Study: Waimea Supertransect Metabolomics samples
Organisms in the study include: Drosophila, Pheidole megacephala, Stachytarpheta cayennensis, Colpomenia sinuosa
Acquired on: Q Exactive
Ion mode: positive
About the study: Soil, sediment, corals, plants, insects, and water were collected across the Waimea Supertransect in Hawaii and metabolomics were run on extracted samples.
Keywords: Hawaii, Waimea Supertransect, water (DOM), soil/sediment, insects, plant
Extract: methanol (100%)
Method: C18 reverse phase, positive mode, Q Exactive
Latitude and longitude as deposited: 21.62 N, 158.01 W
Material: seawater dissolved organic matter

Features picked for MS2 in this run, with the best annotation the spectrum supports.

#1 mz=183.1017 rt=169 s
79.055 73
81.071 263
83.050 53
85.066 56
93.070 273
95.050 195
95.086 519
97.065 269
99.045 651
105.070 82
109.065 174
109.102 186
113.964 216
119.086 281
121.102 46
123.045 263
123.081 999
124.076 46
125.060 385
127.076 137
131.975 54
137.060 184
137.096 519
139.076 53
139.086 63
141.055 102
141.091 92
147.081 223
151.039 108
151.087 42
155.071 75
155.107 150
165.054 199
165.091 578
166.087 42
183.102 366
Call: Ion formula C10H15O3+; adduct and structure open.
Peaks:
  183.102 = C10H15O3+ (precursor)
  165.091 = C10H13O2+ (H2O lost)
  155.107 = C9H15O2+ (CO lost)
  155.071 = C8H11O3+ (C2H4 lost)
  147.081 = C10H11O+ (2 H2O lost)
  141.091 = C8H13O2+ (C2H2O lost)
  141.055 = C7H9O3+ (C3H6 lost)
  139.076 = C8H11O2+ (C2H4O lost)
  137.096 = C9H13O+ (CH2O2 lost)
  137.060 = C8H9O2+ (C2H6O lost)
  127.076 = C7H11O2+ (C3H4O lost)
  125.060 = C7H9O2+ (C3H6O lost)
  123.081 = C8H11O+ (C2H4O2 lost)
  123.045 = C7H7O2+ (C3H8O lost)
  121.102 = C9H13+ (CH2O3 lost)
  119.086 = C9H11+ (CH2O2 + H2O lost)
  109.102 = C8H13+ (C2H2O3 lost)
  109.065 = C7H9O+ (C3H6O2 lost)
  105.070 = C8H9+ (C2H6O3 lost)
  99.045 = C5H7O2+ (C5H8O lost)
  97.065 = C6H9O+ (C4H6O2 lost)
  95.086 = C7H11+ (C3H4O3 lost)
  95.050 = C6H7O+ (C4H8O2 lost)
  93.070 = C7H9+ (C3H6O3 lost)
  85.066 = C5H9O+ (C5H6O2 lost)
  83.050 = C5H7O+
  81.071 = C6H9+
  79.055 = C6H7+

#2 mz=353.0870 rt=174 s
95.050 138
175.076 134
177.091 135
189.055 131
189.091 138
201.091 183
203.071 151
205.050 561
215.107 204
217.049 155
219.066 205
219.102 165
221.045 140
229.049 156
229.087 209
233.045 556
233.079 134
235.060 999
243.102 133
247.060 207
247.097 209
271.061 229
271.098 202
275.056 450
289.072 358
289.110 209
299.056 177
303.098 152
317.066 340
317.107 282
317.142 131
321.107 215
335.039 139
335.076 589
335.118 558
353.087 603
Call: C16H17O9+; most likely C16H16O9 as [M+H]+. No structure assigned.
Peaks:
  353.087 = C16H17O9+ (precursor)
  335.076 = C16H15O8+ (H2O lost)
  317.066 = C16H13O7+ (2 H2O lost)
  299.056 = C16H11O6+ (3 H2O lost)
  289.072 = C15H13O6+ (CH2O2 + H2O lost)
  275.056 = C14H11O6+ (C2H6O3 lost)
  271.061 = C15H11O5+ (CH6O4 lost)
  247.097 = C14H15O4+
  235.060 = C12H11O5+
  233.045 = C12H9O5+
  229.087 = C14H13O3+
  221.045 = C11H9O5+
  219.102 = C13H15O3+
  219.066 = C12H11O4+
  205.050 = C11H9O4+
  203.071 = C12H11O3+
  201.091 = C13H13O2+
  189.091 = C12H13O2+
  189.055 = C11H9O3+
  177.091 = C11H13O2+
  175.076 = C11H11O2+
  95.050 = C6H7O+
Structure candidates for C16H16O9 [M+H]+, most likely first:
  Cc1cc(=O)c2c(O)cc(O)c(C3OC(CO)C(O)C(=O)C3O)c2o1 (in silico), p=11%
  Auxarthrol C, COc1cc(O)c2c(c1)C(=O)C13OC1(C2=O)C(O)C(O)C(C)(O)C3O, p=6%
  none of these, p=83%

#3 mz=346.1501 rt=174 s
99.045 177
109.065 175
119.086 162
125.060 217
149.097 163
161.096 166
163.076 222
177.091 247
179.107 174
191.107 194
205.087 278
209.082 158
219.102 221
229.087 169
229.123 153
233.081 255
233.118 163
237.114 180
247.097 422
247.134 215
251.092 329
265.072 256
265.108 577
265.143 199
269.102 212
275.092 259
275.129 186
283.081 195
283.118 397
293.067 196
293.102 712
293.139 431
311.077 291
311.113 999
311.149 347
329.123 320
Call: C15H24NO8+; most likely C15H20O8 as [M+NH4]+. No structure assigned.
Peaks:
  329.123 = C15H21O8+ (NH3 lost)
  311.113 = C15H19O7+ (H2O + NH3 lost)
  293.102 = C15H17O6+ (2 H2O + NH3 lost)
  283.118 = C14H19O6+ (CH5NO2 lost)
  283.081 = C13H15O7+ (C2H9NO lost)
  275.092 = C15H15O5+ (H9NO3 lost)
  269.102 = C13H17O6+ (C2H7NO2 lost)
  265.108 = C14H17O5+ (CH7NO3 lost)
  265.072 = C13H13O6+ (C2H11NO2 lost)
  251.092 = C13H15O5+ (C2H9NO3 lost)
  247.097 = C14H15O4+ (CH9NO4 lost)
  237.114 = C13H17O4+
  233.118 = C14H17O3+
  233.081 = C13H13O4+
  229.087 = C14H13O3+
  219.102 = C13H15O3+
  209.082 = C11H13O4+
  205.087 = C12H13O3+
  191.107 = C12H15O2+
  179.107 = C11H15O2+
  177.091 = C11H13O2+
  163.076 = C10H11O2+
  161.096 = C11H13O+
  149.097 = C10H13O+
  125.060 = C7H9O2+
  119.086 = C9H11+
  109.065 = C7H9O+
  99.045 = C5H7O2+

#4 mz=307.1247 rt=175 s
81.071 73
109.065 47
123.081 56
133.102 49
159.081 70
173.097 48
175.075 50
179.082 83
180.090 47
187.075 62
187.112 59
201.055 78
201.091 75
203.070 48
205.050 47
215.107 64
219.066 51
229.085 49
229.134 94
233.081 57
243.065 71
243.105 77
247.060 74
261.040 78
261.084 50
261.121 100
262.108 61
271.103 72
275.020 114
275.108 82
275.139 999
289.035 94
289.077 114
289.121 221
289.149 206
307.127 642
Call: Unknown.

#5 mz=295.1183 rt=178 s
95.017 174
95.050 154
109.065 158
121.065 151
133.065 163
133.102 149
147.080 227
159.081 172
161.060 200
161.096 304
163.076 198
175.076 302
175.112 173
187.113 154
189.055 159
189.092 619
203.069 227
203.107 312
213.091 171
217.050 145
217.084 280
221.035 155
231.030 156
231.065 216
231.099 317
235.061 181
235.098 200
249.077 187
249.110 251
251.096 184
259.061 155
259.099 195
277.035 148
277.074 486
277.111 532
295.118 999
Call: Ion formula C15H19O6+; adduct and structure open. May be an in-source fragment.
Peaks:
  295.118 = C15H19O6+ (precursor)
  249.077 = C13H13O5+ (C2H6O lost)
  235.098 = C13H15O4+ (C2H4O2 lost)
  235.061 = C12H11O5+ (C3H8O lost)
  231.065 = C13H11O4+ (C2H8O2 lost)
  217.050 = C12H9O4+ (C3H10O2 lost)
  213.091 = C14H13O2+ (CH6O4 lost)
  203.107 = C13H15O2+ (C2H4O4 lost)
  189.092 = C12H13O2+
  189.055 = C11H9O3+
  187.113 = C13H15O+
  175.112 = C12H15O+
  175.076 = C11H11O2+
  163.076 = C10H11O2+
  161.096 = C11H13O+
  161.060 = C10H9O2+
  159.081 = C11H11O+
  147.080 = C10H11O+
  133.102 = C10H13+
  133.065 = C9H9O+
  121.065 = C8H9O+
  109.065 = C7H9O+
  95.050 = C6H7O+

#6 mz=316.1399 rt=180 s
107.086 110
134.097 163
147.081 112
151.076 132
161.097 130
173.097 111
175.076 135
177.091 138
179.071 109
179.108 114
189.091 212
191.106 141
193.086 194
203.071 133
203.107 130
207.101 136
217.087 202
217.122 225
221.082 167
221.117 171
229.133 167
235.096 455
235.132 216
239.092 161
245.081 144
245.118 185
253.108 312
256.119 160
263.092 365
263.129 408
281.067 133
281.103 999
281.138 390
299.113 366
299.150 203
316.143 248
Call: C14H22NO7+; most likely C14H18O7 as [M+NH4]+. No structure assigned.
Peaks:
  316.143 = C14H22NO7+ (precursor)
  299.113 = C14H19O7+ (NH3 lost)
  281.103 = C14H17O6+ (H2O + NH3 lost)
  263.092 = C14H15O5+ (2 H2O + NH3 lost)
  256.119 = C12H18NO5+ (C2H4O2 lost)
  253.108 = C13H17O5+ (CH5NO2 lost)
  245.081 = C14H13O4+ (H9NO3 lost)
  239.092 = C12H15O5+ (C2H7NO2 lost)
  235.096 = C13H15O4+ (CH7NO3 lost)
  221.082 = C12H13O4+ (C2H9NO3 lost)
  217.087 = C13H13O3+ (CH9NO4 lost)
  203.107 = C13H15O2+
  203.071 = C12H11O3+
  193.086 = C11H13O3+
  189.091 = C12H13O2+
  179.108 = C11H15O2+
  179.071 = C10H11O3+
  177.091 = C11H13O2+
  175.076 = C11H11O2+
  173.097 = C12H13O+
  161.097 = C11H13O+
  151.076 = C9H11O2+
  147.081 = C10H11O+
  107.086 = C8H11+

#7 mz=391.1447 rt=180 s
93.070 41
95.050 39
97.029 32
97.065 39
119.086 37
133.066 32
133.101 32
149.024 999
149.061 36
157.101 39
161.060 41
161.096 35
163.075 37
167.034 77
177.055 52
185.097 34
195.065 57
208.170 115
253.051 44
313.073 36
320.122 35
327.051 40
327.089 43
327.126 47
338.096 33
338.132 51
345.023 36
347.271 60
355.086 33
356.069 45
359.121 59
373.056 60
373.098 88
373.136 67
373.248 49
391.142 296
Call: Unknown.

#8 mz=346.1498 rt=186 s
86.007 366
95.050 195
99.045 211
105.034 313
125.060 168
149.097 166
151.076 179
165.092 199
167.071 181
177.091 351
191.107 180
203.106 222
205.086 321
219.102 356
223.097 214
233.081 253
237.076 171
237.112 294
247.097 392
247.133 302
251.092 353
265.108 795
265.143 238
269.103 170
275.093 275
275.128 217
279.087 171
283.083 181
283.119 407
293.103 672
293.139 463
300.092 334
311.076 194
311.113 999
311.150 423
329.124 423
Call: C15H24NO8+; most likely C15H20O8 as [M+NH4]+. No structure assigned.
Peaks:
  329.124 = C15H21O8+ (NH3 lost)
  311.113 = C15H19O7+ (H2O + NH3 lost)
  293.103 = C15H17O6+ (2 H2O + NH3 lost)
  283.119 = C14H19O6+ (CH5NO2 lost)
  283.083 = C13H15O7+ (C2H9NO lost)
  279.087 = C14H15O6+ (CH9NO2 lost)
  275.093 = C15H15O5+ (H9NO3 lost)
  269.103 = C13H17O6+ (C2H7NO2 lost)
  265.108 = C14H17O5+ (CH7NO3 lost)
  251.092 = C13H15O5+ (C2H9NO3 lost)
  247.097 = C14H15O4+ (CH9NO4 lost)
  237.112 = C13H17O4+
  237.076 = C12H13O5+
  233.081 = C13H13O4+
  223.097 = C12H15O4+
  219.102 = C13H15O3+
  205.086 = C12H13O3+
  191.107 = C12H15O2+
  177.091 = C11H13O2+
  167.071 = C9H11O3+
  165.092 = C10H13O2+
  151.076 = C9H11O2+
  149.097 = C10H13O+
  125.060 = C7H9O2+
  105.034 = C7H5O+
  99.045 = C5H7O2+
  95.050 = C6H7O+

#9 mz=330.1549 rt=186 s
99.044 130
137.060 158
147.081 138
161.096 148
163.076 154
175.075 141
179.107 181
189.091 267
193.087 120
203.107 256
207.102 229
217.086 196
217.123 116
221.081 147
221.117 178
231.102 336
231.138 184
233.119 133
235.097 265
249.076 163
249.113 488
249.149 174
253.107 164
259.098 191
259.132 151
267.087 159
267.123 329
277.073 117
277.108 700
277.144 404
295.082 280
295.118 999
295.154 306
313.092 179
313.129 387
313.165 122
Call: C15H24NO7+; most likely C15H20O7 as [M+NH4]+. No structure assigned.
Peaks:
  313.129 = C15H21O7+ (NH3 lost)
  295.118 = C15H19O6+ (H2O + NH3 lost)
  277.108 = C15H17O5+ (2 H2O + NH3 lost)
  267.123 = C14H19O5+ (CH5NO2 lost)
  267.087 = C13H15O6+ (C2H9NO lost)
  259.098 = C15H15O4+ (H9NO3 lost)
  249.113 = C14H17O4+ (CH7NO3 lost)
  249.076 = C13H13O5+ (C2H11NO2 lost)
  235.097 = C13H15O4+ (C2H9NO3 lost)
  233.119 = C14H17O3+ (CH7NO4 lost)
  231.102 = C14H15O3+ (CH9NO4 lost)
  221.117 = C13H17O3+
  221.081 = C12H13O4+
  217.123 = C14H17O2+
  217.086 = C13H13O3+
  207.102 = C12H15O3+
  203.107 = C13H15O2+
  193.087 = C11H13O3+
  189.091 = C12H13O2+
  179.107 = C11H15O2+
  175.075 = C11H11O2+
  163.076 = C10H11O2+
  161.096 = C11H13O+
  147.081 = C10H11O+
  137.060 = C8H9O2+
  99.044 = C5H7O2+

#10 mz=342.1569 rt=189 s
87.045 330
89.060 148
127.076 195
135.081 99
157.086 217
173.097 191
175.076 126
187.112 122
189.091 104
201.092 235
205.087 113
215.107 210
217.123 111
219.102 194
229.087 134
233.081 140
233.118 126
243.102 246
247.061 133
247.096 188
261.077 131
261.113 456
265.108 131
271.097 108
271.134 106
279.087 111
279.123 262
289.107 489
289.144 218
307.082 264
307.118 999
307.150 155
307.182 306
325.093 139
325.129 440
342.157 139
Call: C16H24NO7+; most likely C16H20O7 as [M+NH4]+. No structure assigned.
Peaks:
  342.157 = C16H24NO7+ (precursor)
  325.129 = C16H21O7+ (NH3 lost)
  307.118 = C16H19O6+ (H2O + NH3 lost)
  289.107 = C16H17O5+ (2 H2O + NH3 lost)
  279.123 = C15H19O5+ (CH5NO2 lost)
  279.087 = C14H15O6+ (C2H9NO lost)
  271.097 = C16H15O4+ (H9NO3 lost)
  265.108 = C14H17O5+ (C2H7NO2 lost)
  261.113 = C15H17O4+ (CH7NO3 lost)
  261.077 = C14H13O5+ (C2H11NO2 lost)
  247.061 = C13H11O5+ (C3H13NO2 lost)
  243.102 = C15H15O3+ (CH9NO4 lost)
  233.118 = C14H17O3+
  233.081 = C13H13O4+
  229.087 = C14H13O3+
  219.102 = C13H15O3+
  217.123 = C14H17O2+
  215.107 = C14H15O2+
  205.087 = C12H13O3+
  201.092 = C13H13O2+
  189.091 = C12H13O2+
  187.112 = C13H15O+
  175.076 = C11H11O2+
  173.097 = C12H13O+
  157.086 = C8H13O3+
  135.081 = C9H11O+
  127.076 = C7H11O2+
  89.060 = C4H9O2+
  87.045 = C4H7O2+

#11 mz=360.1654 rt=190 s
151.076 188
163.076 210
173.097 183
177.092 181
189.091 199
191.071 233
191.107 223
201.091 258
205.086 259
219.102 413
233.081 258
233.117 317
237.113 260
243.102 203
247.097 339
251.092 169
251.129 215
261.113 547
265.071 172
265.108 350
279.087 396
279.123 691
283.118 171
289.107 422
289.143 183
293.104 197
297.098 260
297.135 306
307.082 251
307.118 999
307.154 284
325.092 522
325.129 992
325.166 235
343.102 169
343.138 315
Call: C16H26NO8+; most likely C16H22O8 as [M+NH4]+. No structure assigned.
Peaks:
  325.129 = C16H21O7+ (H2O + NH3 lost)
  307.118 = C16H19O6+ (2 H2O + NH3 lost)
  297.135 = C15H21O6+ (CH5NO2 lost)
  297.098 = C14H17O7+ (C2H9NO lost)
  293.104 = C15H17O6+ (CH9NO2 lost)
  289.107 = C16H17O5+ (H9NO3 lost)
  283.118 = C14H19O6+ (C2H7NO2 lost)
  279.123 = C15H19O5+ (CH7NO3 lost)
  279.087 = C14H15O6+ (C2H11NO2 lost)
  265.108 = C14H17O5+ (C2H9NO3 lost)
  265.071 = C13H13O6+ (C3H13NO2 lost)
  261.113 = C15H17O4+ (CH9NO4 lost)
  251.129 = C14H19O4+
  251.092 = C13H15O5+
  247.097 = C14H15O4+
  243.102 = C15H15O3+
  237.113 = C13H17O4+
  233.117 = C14H17O3+
  233.081 = C13H13O4+
  219.102 = C13H15O3+
  201.091 = C13H13O2+
  191.107 = C12H15O2+
  191.071 = C11H11O3+
  189.091 = C12H13O2+
  177.092 = C11H13O2+
  173.097 = C12H13O+
  163.076 = C10H11O2+
  151.076 = C9H11O2+

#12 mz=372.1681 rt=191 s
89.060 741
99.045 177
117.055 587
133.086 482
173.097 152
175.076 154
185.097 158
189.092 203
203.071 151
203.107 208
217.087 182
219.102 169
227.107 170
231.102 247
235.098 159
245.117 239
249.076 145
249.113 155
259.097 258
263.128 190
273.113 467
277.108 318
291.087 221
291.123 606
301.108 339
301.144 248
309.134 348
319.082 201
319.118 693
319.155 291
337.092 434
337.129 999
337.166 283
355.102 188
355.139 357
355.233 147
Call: C17H26NO8+; most likely C17H22O8 as [M+NH4]+. No structure assigned.
Peaks:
  355.139 = C17H23O8+ (NH3 lost)
  337.129 = C17H21O7+ (H2O + NH3 lost)
  319.118 = C17H19O6+ (2 H2O + NH3 lost)
  309.134 = C16H21O6+ (CH5NO2 lost)
  301.108 = C17H17O5+ (H9NO3 lost)
  291.123 = C16H19O5+ (CH7NO3 lost)
  291.087 = C15H15O6+ (C2H11NO2 lost)
  277.108 = C15H17O5+ (C2H9NO3 lost)
  273.113 = C16H17O4+ (CH9NO4 lost)
  263.128 = C15H19O4+
  259.097 = C15H15O4+
  249.113 = C14H17O4+
  235.098 = C13H15O4+
  231.102 = C14H15O3+
  227.107 = C15H15O2+
  219.102 = C13H15O3+
  203.107 = C13H15O2+
  203.071 = C12H11O3+
  189.092 = C12H13O2+
  185.097 = C13H13O+
  175.076 = C11H11O2+
  173.097 = C12H13O+
  133.086 = C6H13O3+
  117.055 = C5H9O3+
  99.045 = C5H7O2+
  89.060 = C4H9O2+

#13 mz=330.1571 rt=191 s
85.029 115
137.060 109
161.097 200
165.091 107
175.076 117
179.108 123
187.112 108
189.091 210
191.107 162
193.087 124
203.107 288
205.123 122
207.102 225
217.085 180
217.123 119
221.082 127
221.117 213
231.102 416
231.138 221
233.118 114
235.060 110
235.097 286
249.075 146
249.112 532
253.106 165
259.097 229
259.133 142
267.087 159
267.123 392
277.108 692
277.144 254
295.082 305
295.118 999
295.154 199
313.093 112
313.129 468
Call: C15H24NO7+; most likely C15H20O7 as [M+NH4]+. No structure assigned.
Peaks:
  313.129 = C15H21O7+ (NH3 lost)
  295.118 = C15H19O6+ (H2O + NH3 lost)
  277.108 = C15H17O5+ (2 H2O + NH3 lost)
  267.123 = C14H19O5+ (CH5NO2 lost)
  267.087 = C13H15O6+ (C2H9NO lost)
  259.097 = C15H15O4+ (H9NO3 lost)
  249.112 = C14H17O4+ (CH7NO3 lost)
  235.097 = C13H15O4+ (C2H9NO3 lost)
  235.060 = C12H11O5+ (C3H13NO2 lost)
  233.118 = C14H17O3+ (CH7NO4 lost)
  231.102 = C14H15O3+ (CH9NO4 lost)
  221.117 = C13H17O3+
  221.082 = C12H13O4+
  217.123 = C14H17O2+
  207.102 = C12H15O3+
  205.123 = C13H17O2+
  203.107 = C13H15O2+
  193.087 = C11H13O3+
  191.107 = C12H15O2+
  189.091 = C12H13O2+
  187.112 = C13H15O+
  179.108 = C11H15O2+
  175.076 = C11H11O2+
  165.091 = C10H13O2+
  161.097 = C11H13O+
  137.060 = C8H9O2+
  85.029 = C4H5O2+

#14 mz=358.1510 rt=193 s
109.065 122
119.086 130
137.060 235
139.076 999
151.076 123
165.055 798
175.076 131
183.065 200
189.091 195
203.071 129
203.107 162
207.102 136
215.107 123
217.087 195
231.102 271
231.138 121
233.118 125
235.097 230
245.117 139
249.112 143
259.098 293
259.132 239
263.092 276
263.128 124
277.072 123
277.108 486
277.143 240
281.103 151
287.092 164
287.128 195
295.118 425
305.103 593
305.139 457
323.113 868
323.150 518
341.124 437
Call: C16H24NO8+; most likely C16H20O8 as [M+NH4]+. No structure assigned.
Peaks:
  341.124 = C16H21O8+ (NH3 lost)
  323.113 = C16H19O7+ (H2O + NH3 lost)
  305.103 = C16H17O6+ (2 H2O + NH3 lost)
  295.118 = C15H19O6+ (CH5NO2 lost)
  287.092 = C16H15O5+ (H9NO3 lost)
  281.103 = C14H17O6+ (C2H7NO2 lost)
  277.108 = C15H17O5+ (CH7NO3 lost)
  277.072 = C14H13O6+ (C2H11NO2 lost)
  263.128 = C15H19O4+ (CH5NO4 lost)
  263.092 = C14H15O5+ (C2H9NO3 lost)
  259.098 = C15H15O4+ (CH9NO4 lost)
  249.112 = C14H17O4+
  245.117 = C15H17O3+
  235.097 = C13H15O4+
  233.118 = C14H17O3+
  231.138 = C15H19O2+
  231.102 = C14H15O3+
  217.087 = C13H13O3+
  215.107 = C14H15O2+
  207.102 = C12H15O3+
  203.107 = C13H15O2+
  189.091 = C12H13O2+
  183.065 = C9H11O4+
  175.076 = C11H11O2+
  165.055 = C9H9O3+
  151.076 = C9H11O2+
  139.076 = C8H11O2+
  137.060 = C8H9O2+
  119.086 = C9H11+
  109.065 = C7H9O+

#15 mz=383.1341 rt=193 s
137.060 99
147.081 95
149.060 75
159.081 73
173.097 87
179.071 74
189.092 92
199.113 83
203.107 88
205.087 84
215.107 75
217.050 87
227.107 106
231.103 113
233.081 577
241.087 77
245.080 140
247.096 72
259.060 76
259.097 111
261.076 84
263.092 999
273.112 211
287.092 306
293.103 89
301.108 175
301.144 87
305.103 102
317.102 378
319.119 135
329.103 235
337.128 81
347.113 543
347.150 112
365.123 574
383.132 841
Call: Unknown.

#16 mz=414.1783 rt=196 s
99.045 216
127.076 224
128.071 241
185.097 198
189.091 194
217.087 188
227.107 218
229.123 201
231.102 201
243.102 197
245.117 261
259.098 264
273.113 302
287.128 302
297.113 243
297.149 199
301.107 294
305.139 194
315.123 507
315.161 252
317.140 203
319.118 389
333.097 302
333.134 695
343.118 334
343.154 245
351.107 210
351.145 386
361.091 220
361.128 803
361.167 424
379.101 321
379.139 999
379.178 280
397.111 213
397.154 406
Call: Ion formula C19H28NO9+; adduct and structure open.
Peaks:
  379.139 = C19H23O8+ (H2O + NH3 lost)
  361.128 = C19H21O7+ (2 H2O + NH3 lost)
  351.145 = C18H23O7+ (CH5NO2 lost)
  343.118 = C19H19O6+ (H9NO3 lost)
  333.134 = C18H21O6+ (CH7NO3 lost)
  333.097 = C17H17O7+ (C2H11NO2 lost)
  319.118 = C17H19O6+ (C2H9NO3 lost)
  317.140 = C18H21O5+ (CH7NO4 lost)
  315.123 = C18H19O5+ (CH9NO4 lost)
  305.139 = C17H21O5+
  301.107 = C17H17O5+
  297.113 = C18H17O4+
  287.128 = C17H19O4+
  273.113 = C16H17O4+
  245.117 = C15H17O3+
  231.102 = C14H15O3+
  229.123 = C15H17O2+
  227.107 = C15H15O2+
  217.087 = C13H13O3+
  189.091 = C12H13O2+
  185.097 = C13H13O+
  127.076 = C7H11O2+
  99.045 = C5H7O2+

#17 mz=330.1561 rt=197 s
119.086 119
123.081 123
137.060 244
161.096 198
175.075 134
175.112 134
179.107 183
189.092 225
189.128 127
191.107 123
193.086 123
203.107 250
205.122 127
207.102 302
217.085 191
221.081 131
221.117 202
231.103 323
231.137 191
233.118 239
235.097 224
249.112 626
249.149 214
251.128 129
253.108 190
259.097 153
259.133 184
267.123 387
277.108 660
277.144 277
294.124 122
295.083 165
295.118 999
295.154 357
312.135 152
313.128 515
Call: C15H24NO7+; most likely C15H20O7 as [M+NH4]+. No structure assigned.
Peaks:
  313.128 = C15H21O7+ (NH3 lost)
  295.118 = C15H19O6+ (H2O + NH3 lost)
  277.108 = C15H17O5+ (2 H2O + NH3 lost)
  267.123 = C14H19O5+ (CH5NO2 lost)
  259.097 = C15H15O4+ (H9NO3 lost)
  253.108 = C13H17O5+ (C2H7NO2 lost)
  251.128 = C14H19O4+ (CH5NO3 lost)
  249.112 = C14H17O4+ (CH7NO3 lost)
  235.097 = C13H15O4+ (C2H9NO3 lost)
  233.118 = C14H17O3+ (CH7NO4 lost)
  231.103 = C14H15O3+ (CH9NO4 lost)
  221.117 = C13H17O3+
  221.081 = C12H13O4+
  207.102 = C12H15O3+
  203.107 = C13H15O2+
  193.086 = C11H13O3+
  191.107 = C12H15O2+
  189.128 = C13H17O+
  189.092 = C12H13O2+
  179.107 = C11H15O2+
  175.112 = C12H15O+
  175.075 = C11H11O2+
  161.096 = C11H13O+
  137.060 = C8H9O2+
  123.081 = C8H11O+
  119.086 = C9H11+

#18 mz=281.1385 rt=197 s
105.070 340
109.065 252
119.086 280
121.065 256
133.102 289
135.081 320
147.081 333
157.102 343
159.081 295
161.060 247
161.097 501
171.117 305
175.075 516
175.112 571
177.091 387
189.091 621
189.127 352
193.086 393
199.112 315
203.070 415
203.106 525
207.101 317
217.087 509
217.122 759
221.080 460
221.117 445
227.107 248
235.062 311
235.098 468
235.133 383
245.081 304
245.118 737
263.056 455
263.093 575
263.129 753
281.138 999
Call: Unknown.
